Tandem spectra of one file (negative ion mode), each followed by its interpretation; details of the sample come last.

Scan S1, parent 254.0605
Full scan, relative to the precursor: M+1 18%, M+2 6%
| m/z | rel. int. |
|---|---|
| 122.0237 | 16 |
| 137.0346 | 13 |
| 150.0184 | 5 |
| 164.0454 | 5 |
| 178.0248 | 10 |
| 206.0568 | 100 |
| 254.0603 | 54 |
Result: Likely formula C10H13N3O3S ([M-H]-, ion C10H12N3O3S-). Elutes at 8.3 min.
Possible structures for C10H13N3O3S [M-H]- (probability): CSCCC(=O)NNc1ccc([N+](=O)[O-])cc1 (in silico) 0.22 | other 0.78
Peaks: 122.0237 C6H4NO2- | 137.0346 C6H5N2O2- | 150.0184 C7H4NO3- | 164.0454 C7H6N3O2- | 178.0248 C7H4N3O3- | 206.0568 C9H8N3O3- | 254.0603 precursor

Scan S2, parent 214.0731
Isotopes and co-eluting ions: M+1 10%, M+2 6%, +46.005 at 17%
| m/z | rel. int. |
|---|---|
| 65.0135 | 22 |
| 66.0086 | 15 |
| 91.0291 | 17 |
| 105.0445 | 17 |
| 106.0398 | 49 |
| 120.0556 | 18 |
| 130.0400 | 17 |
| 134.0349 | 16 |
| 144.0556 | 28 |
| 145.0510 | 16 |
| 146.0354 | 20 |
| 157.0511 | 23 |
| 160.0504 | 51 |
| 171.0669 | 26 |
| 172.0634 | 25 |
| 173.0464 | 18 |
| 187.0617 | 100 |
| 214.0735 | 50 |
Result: Likely formula C10H9N5O ([M-H]-, ion C10H8N5O-). Elutes at 8.2 min.
Peaks: 65.0135 C3HN2- | 91.0291 C5H3N2- | 105.0445 C6H5N2- | 106.0398 C5H4N3- | 120.0556 C6H6N3- | 130.0400 C7H4N3- | 134.0349 C6H4N3O- | 144.0556 C8H6N3- | 145.0510 C7H5N4- | 146.0354 C7H4N3O- | 157.0511 C8H5N4- | 160.0504 C8H6N3O- | 171.0669 C9H7N4- | 173.0464 C8H5N4O- | 187.0617 C9H7N4O- | 214.0735 precursor

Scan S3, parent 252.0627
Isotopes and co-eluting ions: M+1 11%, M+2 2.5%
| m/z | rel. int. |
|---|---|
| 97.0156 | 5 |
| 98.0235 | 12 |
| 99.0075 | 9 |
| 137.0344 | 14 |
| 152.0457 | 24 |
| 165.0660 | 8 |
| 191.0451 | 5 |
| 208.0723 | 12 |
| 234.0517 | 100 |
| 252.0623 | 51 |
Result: Likely formula C10H11N3O5 ([M-H]-, ion C10H10N3O5-). Elutes at 5.7 min.
Possible structures for C10H11N3O5 [M-H]- (probability): 4-[2-(4-nitrophenyl)hydrazinyl]-4-oxobutanoic acid, O=C(O)CCC(=O)NNc1ccc([N+](=O)[O-])cc1 (in silico) 0.20 | O=C(O)CCC(=O)NNc1cccc([N+](=O)[O-])c1 (in silico) 0.03 | other 0.77
Peaks: 98.0235 C4H4NO2- | 99.0075 C4H3O3- | 137.0344 C6H5N2O2- | 152.0457 C6H6N3O2- | 165.0660 C8H9N2O2- | 191.0451 C9H7N2O3- | 208.0723 C9H10N3O3- | 234.0517 C10H8N3O4- | 252.0623 precursor

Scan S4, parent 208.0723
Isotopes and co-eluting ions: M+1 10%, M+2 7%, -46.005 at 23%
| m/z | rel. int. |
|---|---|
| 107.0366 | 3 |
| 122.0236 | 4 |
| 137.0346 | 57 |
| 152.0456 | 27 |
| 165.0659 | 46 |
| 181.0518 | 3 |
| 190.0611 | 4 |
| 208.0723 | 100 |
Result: The ion is C9H10N3O3-. Elutes at 7.2 min.
Peaks: 122.0236 C6H4NO2- | 137.0346 C6H5N2O2- | 152.0456 C6H6N3O2- | 165.0659 C8H9N2O2- | 190.0611 C9H8N3O2- | 208.0723 precursor

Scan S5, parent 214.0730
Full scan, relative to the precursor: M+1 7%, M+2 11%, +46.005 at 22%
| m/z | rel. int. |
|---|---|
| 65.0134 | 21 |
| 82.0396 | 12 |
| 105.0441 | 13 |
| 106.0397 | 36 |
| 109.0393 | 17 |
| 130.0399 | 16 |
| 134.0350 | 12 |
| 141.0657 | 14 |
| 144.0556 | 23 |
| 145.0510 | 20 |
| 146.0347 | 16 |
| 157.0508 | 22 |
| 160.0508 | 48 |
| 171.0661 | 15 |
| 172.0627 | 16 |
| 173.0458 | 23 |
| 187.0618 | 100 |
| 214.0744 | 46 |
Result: Likely formula C10H9N5O ([M-H]-, ion C10H8N5O-). Elutes at 7.8 min.
Peaks: 65.0134 C3HN2- | 106.0397 C5H4N3- | 130.0399 C7H4N3- | 134.0350 C6H4N3O- | 144.0556 C8H6N3- | 145.0510 C7H5N4- | 146.0347 C7H4N3O- | 157.0508 C8H5N4- | 160.0508 C8H6N3O- | 171.0661 C9H7N4- | 172.0627 C8H6N5- | 173.0458 C8H5N4O- | 187.0618 C9H7N4O- | 214.0744 precursor

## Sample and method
Sample origin: Homo sapiens
Instrument: Thermo Q Exactive HF hybrid Orbitrap
Preparation in this study: Stool homogenized in methanol with deuterated SCFA internal standards, derivatized, reversed-phase C18 (BEH, 1.7 um) LC, Q Exactive HF negative mode targeted PRM, quantified against a null-matrix standard curve.
Material: stool
Clinical group: no peanut allergy
Method: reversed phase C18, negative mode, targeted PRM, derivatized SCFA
Time: infancy
This injection: treatment: control_infant
Dataset: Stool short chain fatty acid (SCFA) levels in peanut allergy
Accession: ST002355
